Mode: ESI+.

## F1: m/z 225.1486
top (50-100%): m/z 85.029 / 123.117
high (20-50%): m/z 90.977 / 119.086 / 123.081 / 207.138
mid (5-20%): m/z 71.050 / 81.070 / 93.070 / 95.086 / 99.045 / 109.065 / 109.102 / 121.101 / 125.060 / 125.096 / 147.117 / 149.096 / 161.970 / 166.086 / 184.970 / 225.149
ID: Composition C13H21O3+; not identified further. It comes off at 2.3 min.

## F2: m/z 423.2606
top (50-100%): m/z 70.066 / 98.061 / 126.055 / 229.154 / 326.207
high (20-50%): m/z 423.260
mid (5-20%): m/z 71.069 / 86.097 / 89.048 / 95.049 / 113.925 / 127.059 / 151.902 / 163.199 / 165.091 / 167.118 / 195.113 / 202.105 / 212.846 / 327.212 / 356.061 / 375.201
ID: Main product ions: 229.154 C11H21N2O3+, 126.055 C6H8NO2+, 98.061 C5H8NO+, 70.066 C4H8N+. Likely formula C21H34N4O5 ([M+H]+, ion C21H35N4O5+). Likely class: Polypeptides. It comes off at 2.3 min.
Chance of each structure for C21H34N4O5 [M+H]+: 0.09 CC(C)CC(NC(=O)C1CCCN1C(=O)C1CCCN1C(=O)C1CCCN1)C(=O)O (in silico); 0.09 CCC(C)C(NC(=O)C1CCCN1C(=O)C1CCCN1C(=O)C1CCCN1)C(=O)O (in silico); 0.82 not listed

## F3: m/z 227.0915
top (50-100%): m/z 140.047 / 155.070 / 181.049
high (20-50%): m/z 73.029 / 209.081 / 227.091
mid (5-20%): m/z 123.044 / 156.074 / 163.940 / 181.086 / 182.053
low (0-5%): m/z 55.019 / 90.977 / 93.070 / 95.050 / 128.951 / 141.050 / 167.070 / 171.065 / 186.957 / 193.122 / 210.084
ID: Likely formula C11H14O5 ([M+H]+, ion C11H15O5+). Likely class: Organooxygen compounds. It comes off at 2.4 min.
Chance of each structure for C11H14O5 [M+H]+: 0.44 COc1cc(C(=O)CCO)cc(OC)c1O; 0.03 COc1cc(C(=O)CCO)cc(CO)c1O; 0.53 not listed

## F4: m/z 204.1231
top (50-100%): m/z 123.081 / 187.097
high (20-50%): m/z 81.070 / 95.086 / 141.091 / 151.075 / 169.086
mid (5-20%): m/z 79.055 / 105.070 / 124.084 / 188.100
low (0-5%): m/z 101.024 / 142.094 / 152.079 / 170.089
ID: Fragments: 187.097 C9H15O4+, 169.086 C9H13O3+, 141.091 C8H13O2+, 123.081 C8H11O+. Composition C9H18NO4+; not identified further. It comes off at 2.4 min.

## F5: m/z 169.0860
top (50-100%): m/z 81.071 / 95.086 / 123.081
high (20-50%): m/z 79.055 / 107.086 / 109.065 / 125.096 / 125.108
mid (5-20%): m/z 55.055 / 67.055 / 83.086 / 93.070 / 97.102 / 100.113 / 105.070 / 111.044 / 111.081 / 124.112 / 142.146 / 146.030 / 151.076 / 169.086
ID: Fragments: 123.081 C8H11O+, 95.086 C7H11+, 81.071 C6H9+, 79.055 C6H7+. Composition C9H13O3+; not identified further. It comes off at 2.4 min.

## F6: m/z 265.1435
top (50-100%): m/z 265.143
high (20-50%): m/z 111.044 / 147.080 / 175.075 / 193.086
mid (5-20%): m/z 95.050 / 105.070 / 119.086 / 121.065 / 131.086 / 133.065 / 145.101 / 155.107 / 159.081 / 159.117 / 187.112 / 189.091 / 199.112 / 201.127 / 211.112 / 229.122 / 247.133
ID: Composition C15H21O4+; not identified further. It comes off at 2.5 min.

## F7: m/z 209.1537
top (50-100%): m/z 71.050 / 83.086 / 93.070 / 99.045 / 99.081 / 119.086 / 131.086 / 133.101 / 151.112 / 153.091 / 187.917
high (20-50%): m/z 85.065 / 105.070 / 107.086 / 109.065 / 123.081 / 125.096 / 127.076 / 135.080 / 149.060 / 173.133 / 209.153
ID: Formula only (level 4): ion C13H21O2+; adduct uncertain. It comes off at 2.5 min.

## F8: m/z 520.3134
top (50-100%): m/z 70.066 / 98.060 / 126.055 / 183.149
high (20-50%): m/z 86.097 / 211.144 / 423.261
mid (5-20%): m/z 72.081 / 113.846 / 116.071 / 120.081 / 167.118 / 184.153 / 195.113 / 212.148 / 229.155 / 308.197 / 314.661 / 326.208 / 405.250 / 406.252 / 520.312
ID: Likely formula C26H41N5O6 ([M+H]+, ion C26H42N5O6+). Likely class: Polypeptides. It comes off at 2.6 min.
Chance of each structure for C26H41N5O6 [M+H]+: 0.11 CC(C)CC(NC(=O)C1CCCN1C(=O)C1CCCN1C(=O)C1CCCN1)C(=O)N1CCCC1C(=O)O (in silico); 0.89 not listed

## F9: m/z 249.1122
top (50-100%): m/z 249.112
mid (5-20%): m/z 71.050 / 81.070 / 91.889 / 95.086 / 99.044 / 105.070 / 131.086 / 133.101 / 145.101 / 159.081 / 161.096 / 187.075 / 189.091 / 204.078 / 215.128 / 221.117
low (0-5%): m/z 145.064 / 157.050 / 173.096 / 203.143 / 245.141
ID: Assigned ions: 187.075 C12H11O2+, 99.044 C5H7O2+. Composition C14H17O4+; not identified further. It comes off at 2.7 min.
Chance of each structure for C14H16O4 [M+H]+: 0.05 COC(=O)C1C2C=CC(C3C=CC32)C1C(=O)OC; 0.05 Mycorradicin, CC(C=CC(=O)O)=CC=CC=C(C)C=CC(=O)O; 0.90 not listed

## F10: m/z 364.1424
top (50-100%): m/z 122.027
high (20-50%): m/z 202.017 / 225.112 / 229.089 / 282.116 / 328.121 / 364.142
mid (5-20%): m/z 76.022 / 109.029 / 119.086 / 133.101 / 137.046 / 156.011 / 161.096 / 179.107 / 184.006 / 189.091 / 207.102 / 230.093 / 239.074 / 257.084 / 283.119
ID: Peaks explained: 282.116 C14H20NO3S+, 229.089 C11H17O3S+, 225.112 C12H17O4+, 122.027 C3H8NO2S+. Likely formula C15H25NO7S ([M+H]+, ion C15H26NO7S+). It comes off at 2.7 min.

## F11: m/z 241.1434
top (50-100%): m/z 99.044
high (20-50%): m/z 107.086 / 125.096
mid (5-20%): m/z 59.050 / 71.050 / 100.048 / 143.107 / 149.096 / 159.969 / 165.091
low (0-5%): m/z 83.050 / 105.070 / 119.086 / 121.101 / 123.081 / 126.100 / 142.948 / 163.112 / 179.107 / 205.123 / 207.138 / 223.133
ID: Likely formula C13H20O4 ([M+H]+, ion C13H21O4+). It comes off at 2.7 min.
Chance of each structure for C13H20O4 [M+H]+: 0.13 6,6-dimethylundecane-2,5,7,10-tetrone, CC(=O)CCC(=O)C(C)(C)C(=O)CCC(C)=O (in silico); 0.08 tridecane-2,5,9,12-tetrone, CC(=O)CCC(=O)CCCC(=O)CCC(C)=O; 0.03 CC12CCC3(OO1)C(C)(C)CCC(=O)C3(C)O2; 0.76 not listed

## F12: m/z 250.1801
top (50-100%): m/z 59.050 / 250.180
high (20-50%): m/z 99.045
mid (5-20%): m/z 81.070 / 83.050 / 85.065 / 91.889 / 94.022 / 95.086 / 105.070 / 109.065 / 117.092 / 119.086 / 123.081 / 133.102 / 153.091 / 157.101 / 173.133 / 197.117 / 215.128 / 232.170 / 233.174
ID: Peaks explained: 99.045 C5H7O2+, 59.050 C3H7O+. Composition C15H24NO2+; not identified further. It comes off at 2.7 min.

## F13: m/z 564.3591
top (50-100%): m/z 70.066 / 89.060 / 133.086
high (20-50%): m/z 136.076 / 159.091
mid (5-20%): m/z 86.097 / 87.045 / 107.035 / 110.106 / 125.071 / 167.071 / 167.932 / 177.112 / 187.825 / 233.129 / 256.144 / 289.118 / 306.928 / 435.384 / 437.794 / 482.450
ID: Composition C24H54NO13+; not identified further. Likely class: Organooxygen compounds. It comes off at 2.7 min.

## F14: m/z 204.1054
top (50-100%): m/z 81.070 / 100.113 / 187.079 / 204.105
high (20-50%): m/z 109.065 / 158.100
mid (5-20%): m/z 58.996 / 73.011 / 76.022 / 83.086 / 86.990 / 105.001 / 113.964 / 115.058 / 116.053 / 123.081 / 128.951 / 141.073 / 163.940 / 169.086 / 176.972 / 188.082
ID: Fragment formulas: 187.079 C9H15O2S+, 158.100 C8H16NS+, 115.058 C6H11S+, 109.065 C7H9O+, 100.113 C6H14N+, 81.070 C6H9+. Likely formula C9H17NO2S ([M+H]+, ion C9H18NO2S+). It comes off at 2.8 min.
Chance of each structure for C9H17NO2S [M+H]+: 0.27 2-pentyl-1,3-thiazolidine-4-carboxylic acid, CCCCCC1NC(C(=O)O)CS1; 0.12 2-pentan-2-yl-1,3-thiazolidine-4-carboxylic acid, CCCC(C)C1NC(C(=O)O)CS1; 0.04 CC(C)CCC1NC(C(=O)O)CS1 (in silico); 0.03 CCC(C)CC1NC(C(=O)O)CS1 (in silico); 0.54 not listed

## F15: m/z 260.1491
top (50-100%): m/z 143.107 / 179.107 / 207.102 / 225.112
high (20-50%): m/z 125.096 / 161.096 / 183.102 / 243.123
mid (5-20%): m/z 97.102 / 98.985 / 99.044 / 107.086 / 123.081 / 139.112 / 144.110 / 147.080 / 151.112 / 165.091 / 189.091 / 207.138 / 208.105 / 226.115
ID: Peaks explained: 207.102 C12H15O3+, 179.107 C11H15O2+, 143.107 C8H15O2+. Likely formula C12H18O5 ([M+NH4]+, ion C12H22NO5+). It comes off at 2.8 min.

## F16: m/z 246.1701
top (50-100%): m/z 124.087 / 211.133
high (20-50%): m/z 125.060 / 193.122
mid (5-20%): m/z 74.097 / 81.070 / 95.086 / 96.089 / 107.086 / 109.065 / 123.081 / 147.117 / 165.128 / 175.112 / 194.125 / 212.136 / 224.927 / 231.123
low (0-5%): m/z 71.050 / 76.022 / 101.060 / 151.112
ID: Likely formula C12H20O4 ([M+NH4]+, ion C12H24NO4+). It comes off at 2.8 min.

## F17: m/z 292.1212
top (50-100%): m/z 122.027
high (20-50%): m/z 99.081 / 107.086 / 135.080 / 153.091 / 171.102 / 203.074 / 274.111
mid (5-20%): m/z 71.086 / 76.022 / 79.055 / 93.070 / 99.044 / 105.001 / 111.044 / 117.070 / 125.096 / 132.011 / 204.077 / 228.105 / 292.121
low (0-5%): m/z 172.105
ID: Peaks explained: 203.074 C9H15O3S+, 171.102 C9H15O3+, 135.080 C9H11O+, 122.027 C3H8NO2S+, 107.086 C8H11+, 99.081 C6H11O+. Likely formula C12H21NO5S ([M+H]+, ion C12H22NO5S+). It comes off at 2.8 min.

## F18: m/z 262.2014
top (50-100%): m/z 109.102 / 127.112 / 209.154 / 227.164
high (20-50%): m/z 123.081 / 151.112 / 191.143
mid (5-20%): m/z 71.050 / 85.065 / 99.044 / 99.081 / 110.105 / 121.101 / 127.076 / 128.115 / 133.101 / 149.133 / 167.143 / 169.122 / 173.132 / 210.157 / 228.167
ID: Main product ions: 227.164 C13H23O3+, 209.154 C13H21O2+, 191.143 C13H19O+, 151.112 C10H15O+, 127.112 C8H15O+, 109.102 C8H13+. Likely formula C13H24O4 ([M+NH4]+, ion C13H28NO4+). It comes off at 2.8 min.
Chance of each structure for C13H24O4 [M+NH4]+: 0.11 CC(=O)CCC(O)C1(C)CCC(C(C)(C)O)O1; 0.89 not listed

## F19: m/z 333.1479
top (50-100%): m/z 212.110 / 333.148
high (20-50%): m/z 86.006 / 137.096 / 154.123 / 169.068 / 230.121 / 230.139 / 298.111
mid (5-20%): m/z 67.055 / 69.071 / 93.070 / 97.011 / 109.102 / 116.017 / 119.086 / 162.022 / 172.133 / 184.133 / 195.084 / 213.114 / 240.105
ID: Likely formula C14H24N2O5S ([M+H]+, ion C14H25N2O5S+). It comes off at 2.9 min.
Chance of each structure for C14H24N2O5S [M+H]+: 0.17 O=C(O)CCCCCCCC1NC(C(=O)NCC(=O)O)CS1 (in silico); 0.83 not listed

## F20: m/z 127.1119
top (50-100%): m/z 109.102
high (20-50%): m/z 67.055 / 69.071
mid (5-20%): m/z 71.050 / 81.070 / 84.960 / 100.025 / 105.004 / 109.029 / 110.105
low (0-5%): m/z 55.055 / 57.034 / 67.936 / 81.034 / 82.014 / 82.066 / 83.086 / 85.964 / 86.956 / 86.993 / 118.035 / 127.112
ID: Composition C8H15O+; not identified further. It comes off at 2.9 min.
Chance of each structure for C8H14O [M+H]+: 0.17 sulcatone, CC(=O)CCC=C(C)C; 0.05 5-Octen-2-one, CCC=CCCC(C)=O; 0.05 5-Methyl-5-hepten-2-one, CC=C(C)CCC(C)=O; 0.73 not listed

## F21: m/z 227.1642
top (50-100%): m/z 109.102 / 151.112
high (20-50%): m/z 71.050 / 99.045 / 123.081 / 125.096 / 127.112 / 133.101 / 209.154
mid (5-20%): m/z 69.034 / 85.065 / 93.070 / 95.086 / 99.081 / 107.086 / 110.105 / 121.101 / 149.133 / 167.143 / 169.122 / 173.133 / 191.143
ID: Composition C13H23O3+; not identified further. It comes off at 2.9 min.

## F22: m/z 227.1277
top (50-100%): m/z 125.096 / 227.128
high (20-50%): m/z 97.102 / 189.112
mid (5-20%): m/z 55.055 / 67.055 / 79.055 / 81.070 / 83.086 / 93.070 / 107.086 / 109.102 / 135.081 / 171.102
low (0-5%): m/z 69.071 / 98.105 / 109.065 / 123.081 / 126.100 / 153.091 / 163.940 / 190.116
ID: Composition C12H19O4+; not identified further. It comes off at 2.9 min.

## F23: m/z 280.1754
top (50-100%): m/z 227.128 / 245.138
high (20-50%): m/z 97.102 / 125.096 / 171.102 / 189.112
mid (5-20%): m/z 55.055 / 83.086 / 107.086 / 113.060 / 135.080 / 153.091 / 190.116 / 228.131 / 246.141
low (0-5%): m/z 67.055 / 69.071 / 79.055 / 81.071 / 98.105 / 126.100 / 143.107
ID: Main product ions: 245.138 C12H21O5+, 227.128 C12H19O4+, 189.112 C9H17O4+, 125.096 C8H13O+. Likely formula C12H22O6 ([M+NH4]+, ion C12H26NO6+). It comes off at 2.9 min.

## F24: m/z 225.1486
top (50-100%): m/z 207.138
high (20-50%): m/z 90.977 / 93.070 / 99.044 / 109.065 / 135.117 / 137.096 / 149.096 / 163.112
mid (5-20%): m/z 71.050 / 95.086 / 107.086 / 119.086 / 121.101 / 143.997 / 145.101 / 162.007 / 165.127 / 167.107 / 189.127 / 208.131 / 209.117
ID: Likely formula C13H20O3 ([M+H]+, ion C13H21O3+). It comes off at 3.0 min.

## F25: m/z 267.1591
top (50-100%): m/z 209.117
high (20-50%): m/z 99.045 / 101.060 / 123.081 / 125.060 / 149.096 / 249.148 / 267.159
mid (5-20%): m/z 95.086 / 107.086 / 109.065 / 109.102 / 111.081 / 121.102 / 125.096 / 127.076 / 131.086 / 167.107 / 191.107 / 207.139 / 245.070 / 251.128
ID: Main product ions: 249.148 C15H21O3+, 209.117 C12H17O3+, 149.096 C10H13O+, 125.060 C7H9O2+, 101.060 C5H9O2+, 99.045 C5H7O2+. Composition C15H23O4+; not identified further. It comes off at 3.0 min.

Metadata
Organism: Homo sapiens
Acquired on: Q Exactive
Study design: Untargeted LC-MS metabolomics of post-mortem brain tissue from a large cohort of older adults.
Material: brain tissue
Dataset: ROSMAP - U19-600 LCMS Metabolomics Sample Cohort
Tags: brain
